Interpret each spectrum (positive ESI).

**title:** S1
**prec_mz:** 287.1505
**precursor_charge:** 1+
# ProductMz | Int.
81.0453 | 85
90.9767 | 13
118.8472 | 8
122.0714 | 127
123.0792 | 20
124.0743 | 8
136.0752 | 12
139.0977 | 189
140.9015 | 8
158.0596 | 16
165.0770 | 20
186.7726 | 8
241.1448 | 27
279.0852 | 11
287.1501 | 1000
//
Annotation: Likely formula C15H18N4O2 ([M+H]+, ion C15H19N4O2+). RT = 103 s.
Peak assignments: 81.0453 C4H5N2+ | 122.0714 C6H8N3+ | 123.0792 C6H9N3+• | 136.0752 C8H10NO+ | 139.0977 C6H11N4+ | 158.0596 C10H8NO+ | 165.0770 C7H9N4O+ | 241.1448 C14H17N4+ | 287.1501 precursor
Candidates for C15H18N4O2 [M+H]+, with the chance of each: Cc1ncc(CNC(=O)C(O)Cc2ccccc2)c(N)n1 (in silico) 0.23 | not listed 0.77

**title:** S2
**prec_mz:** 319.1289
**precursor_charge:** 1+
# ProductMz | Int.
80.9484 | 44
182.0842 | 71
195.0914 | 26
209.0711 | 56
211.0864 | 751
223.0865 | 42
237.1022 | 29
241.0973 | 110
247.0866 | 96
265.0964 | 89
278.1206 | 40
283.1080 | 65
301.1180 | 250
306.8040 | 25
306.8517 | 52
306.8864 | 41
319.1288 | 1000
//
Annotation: Likely formula C16H18N2O5 ([M+H]+, ion C16H19N2O5+). RT = 118 s.
Peak assignments: 209.0711 C13H9N2O+ | 211.0864 C13H11N2O+ | 223.0865 C14H11N2O+ | 241.0973 C14H13N2O2+ | 247.0866 C16H11N2O+ | 265.0964 C16H13N2O2+ | 283.1080 C16H15N2O3+ | 301.1180 C16H17N2O4+ | 319.1288 precursor
Candidates for C16H18N2O5 [M+H]+, with the chance of each: 1-(1H-perimidin-2-yl)pentane-1,2,3,4,5-pentol, OCC(O)C(O)C(O)C(O)C1=Nc2cccc3cccc(c23)N1 0.16 | 1-(9H-pyrido[3,4-b]indol-1-yl)pentane-1,2,3,4,5-pentol, OCC(O)C(O)C(O)C(O)c1nccc2c1[nH]c1ccccc12 (in silico) 0.13 | 1-(1H-benzo[f]benzimidazol-2-yl)pentane-1,2,3,4,5-pentol, OCC(O)C(O)C(O)C(O)c1nc2cc3ccccc3cc2[nH]1 0.13 | OCc1cc2c([nH]c3ccccc32)c(C(O)C(O)C(O)CO)n1 0.06 | not listed 0.52

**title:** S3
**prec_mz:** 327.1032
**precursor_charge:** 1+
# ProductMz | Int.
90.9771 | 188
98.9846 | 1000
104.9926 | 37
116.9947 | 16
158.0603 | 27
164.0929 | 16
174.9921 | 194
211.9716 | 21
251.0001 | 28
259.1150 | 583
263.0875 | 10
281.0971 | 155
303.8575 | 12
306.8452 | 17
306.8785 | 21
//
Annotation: Unassigned. RT = 123 s

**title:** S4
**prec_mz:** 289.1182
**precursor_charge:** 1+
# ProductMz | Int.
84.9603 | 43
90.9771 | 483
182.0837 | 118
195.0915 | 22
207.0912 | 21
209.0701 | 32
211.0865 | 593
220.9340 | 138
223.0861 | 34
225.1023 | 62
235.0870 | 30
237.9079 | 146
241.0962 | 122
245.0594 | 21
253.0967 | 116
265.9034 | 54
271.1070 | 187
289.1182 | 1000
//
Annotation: Likely formula C15H16N2O4 ([M+H]+, ion C15H17N2O4+). RT = 131 s.
Peak assignments: 182.0837 C12H10N2+• | 209.0701 C13H9N2O+ | 211.0865 C13H11N2O+ | 223.0861 C14H11N2O+ | 225.1023 C14H13N2O+ | 235.0870 C15H11N2O+ | 241.0962 C14H13N2O2+ | 253.0967 C15H13N2O2+ | 271.1070 C15H15N2O3+ | 289.1182 precursor
Candidates for C15H16N2O4 [M+H]+, with the chance of each: OCC(O)C(O)C(O)c1nccc2c1[nH]c1ccccc12 (in silico) 0.11 | not listed 0.89

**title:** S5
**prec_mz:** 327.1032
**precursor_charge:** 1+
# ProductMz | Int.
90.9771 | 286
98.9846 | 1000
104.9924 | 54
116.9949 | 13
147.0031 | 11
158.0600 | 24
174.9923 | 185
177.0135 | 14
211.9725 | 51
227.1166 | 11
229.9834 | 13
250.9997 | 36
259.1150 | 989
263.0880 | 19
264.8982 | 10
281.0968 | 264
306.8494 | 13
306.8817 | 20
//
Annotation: Unassigned. RT = 133 s

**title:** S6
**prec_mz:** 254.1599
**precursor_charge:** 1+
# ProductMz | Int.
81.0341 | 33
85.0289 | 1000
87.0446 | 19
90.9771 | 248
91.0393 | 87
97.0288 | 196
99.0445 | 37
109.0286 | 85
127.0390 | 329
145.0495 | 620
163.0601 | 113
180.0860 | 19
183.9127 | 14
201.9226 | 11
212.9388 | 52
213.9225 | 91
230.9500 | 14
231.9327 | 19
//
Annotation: Likely formula C10H20O6 ([M+NH4]+, ion C10H24NO6+). RT = 136 s.
Peak assignments: 85.0289 C4H5O2+ | 91.0393 C3H7O3+ | 97.0288 C5H5O2+ | 109.0286 C6H5O2+ | 127.0390 C6H7O3+
Candidates for C10H20O6 [M+NH4]+, with the chance of each: Butyl-a-glucopyranoside, CCCCOC1OC(CO)C(O)C(O)C1O 0.15 | 2-butan-2-yloxy-6-(hydroxymethyl)oxane-3,4,5-triol, CCC(C)OC1OC(CO)C(O)C(O)C1O 0.09 | 2-(hydroxymethyl)-6-(2-methylpropoxy)oxane-3,4,5-triol, CC(C)COC1OC(CO)C(O)C(O)C1O 0.07 | n-butyl-beta-d-fructopyranoside, CCCCOC1(CO)OCC(O)C(O)C1O 0.03 | not listed 0.66

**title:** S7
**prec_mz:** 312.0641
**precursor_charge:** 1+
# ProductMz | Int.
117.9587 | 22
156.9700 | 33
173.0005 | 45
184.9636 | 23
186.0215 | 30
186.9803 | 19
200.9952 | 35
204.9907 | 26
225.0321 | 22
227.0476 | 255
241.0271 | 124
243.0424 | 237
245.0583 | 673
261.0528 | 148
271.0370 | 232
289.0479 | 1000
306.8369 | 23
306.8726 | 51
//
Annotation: Unknown. RT = 139 s

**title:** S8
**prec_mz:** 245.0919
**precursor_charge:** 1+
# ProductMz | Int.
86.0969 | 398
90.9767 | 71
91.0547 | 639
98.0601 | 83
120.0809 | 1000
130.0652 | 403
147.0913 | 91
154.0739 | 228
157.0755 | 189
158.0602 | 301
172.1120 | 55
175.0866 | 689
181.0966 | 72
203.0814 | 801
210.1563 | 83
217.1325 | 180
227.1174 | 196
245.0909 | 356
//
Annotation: Tentative composition C13H13N2O3+. RT = 144 s.
Peak assignments: 91.0547 C7H7+ | 98.0601 C5H8NO+ | 120.0809 C8H10N+ | 130.0652 C9H8N+ | 147.0913 C9H11N2+ | 154.0739 C7H10N2O2+• | 157.0755 C10H9N2+ | 158.0602 C10H8NO+ | 175.0866 C10H11N2O+ | 203.0814 C11H11N2O2+ | 245.0909 precursor

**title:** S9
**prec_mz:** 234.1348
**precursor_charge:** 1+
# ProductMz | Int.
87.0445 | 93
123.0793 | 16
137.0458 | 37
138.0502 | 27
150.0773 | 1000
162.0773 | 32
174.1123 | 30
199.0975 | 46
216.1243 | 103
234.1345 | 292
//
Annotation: Likely formula C11H15N5O ([M+H]+, ion C11H16N5O+). RT = 147 s.
Peak assignments: 150.0773 C6H8N5+ | 199.0975 C11H11N4+ | 216.1243 C11H14N5+ | 234.1345 precursor
Candidates for C11H15N5O [M+H]+, with the chance of each: 2-methyl-4-[(9-methylpurin-6-yl)amino]but-2-en-1-ol, CC(=CCNc1ncnc2c1ncn2C)CO 0.30 | 2-methyl-4-[(7-methylpurin-6-yl)amino]but-2-en-1-ol, CC(=CCNc1ncnc2ncn(C)c12)CO 0.04 | CC(=CCNc1ncn(C)c2ncnc1-2)CO (in silico) 0.04 | CC(=CCN(C)c1ncnc2nc[nH]c12)CO (in silico) 0.03 | not listed 0.59

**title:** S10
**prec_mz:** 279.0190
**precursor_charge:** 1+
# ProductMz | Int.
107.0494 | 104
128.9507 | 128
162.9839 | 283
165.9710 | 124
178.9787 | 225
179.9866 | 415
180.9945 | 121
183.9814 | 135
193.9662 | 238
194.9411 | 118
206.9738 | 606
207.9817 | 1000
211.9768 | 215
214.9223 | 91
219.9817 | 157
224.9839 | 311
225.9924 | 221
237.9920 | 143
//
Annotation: No confident match or formula. RT = 158 s

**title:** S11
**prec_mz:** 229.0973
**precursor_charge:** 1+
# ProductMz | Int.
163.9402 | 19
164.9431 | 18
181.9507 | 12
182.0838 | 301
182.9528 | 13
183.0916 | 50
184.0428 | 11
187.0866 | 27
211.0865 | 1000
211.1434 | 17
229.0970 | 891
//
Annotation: Likely formula C13H12N2O2 ([M+H]+, ion C13H13N2O2+). RT = 159 s.
Peak assignments: 182.0838 C12H10N2+• | 183.0916 C12H11N2+ | 211.0865 C13H11N2O+ | 229.0970 precursor
Candidates for C13H12N2O2 [M+H]+, with the chance of each: 2-(2-aminoanilino)benzoic acid, Nc1ccccc1Nc1ccccc1C(=O)O 0.18 | 1-(9H-pyrido[3,4-b]indol-1-yl)ethane-1,2-diol, OCC(O)c1nccc2c1[nH]c1ccccc12 0.09 | 9-amino-1,2-dihydroacridine-1,2-diol, Nc1c2c(nc3ccccc13)C=CC(O)C2O 0.09 | not listed 0.64

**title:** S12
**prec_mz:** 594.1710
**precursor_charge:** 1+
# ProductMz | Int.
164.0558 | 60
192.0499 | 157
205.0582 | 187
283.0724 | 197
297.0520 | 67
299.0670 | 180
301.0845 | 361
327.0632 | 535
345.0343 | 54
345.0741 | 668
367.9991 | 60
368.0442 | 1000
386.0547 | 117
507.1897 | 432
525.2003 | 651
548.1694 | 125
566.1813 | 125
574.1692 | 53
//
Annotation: Unassigned. RT = 173 s

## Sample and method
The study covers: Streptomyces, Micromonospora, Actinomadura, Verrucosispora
Acquired on: Q Exactive
This injection: medium: medium A1; extract: ethyl acetate; material: bacterial culture crude extract; strain: PTE-039; method: Q Exactive, C18, positive mode; time: 7 days
Title: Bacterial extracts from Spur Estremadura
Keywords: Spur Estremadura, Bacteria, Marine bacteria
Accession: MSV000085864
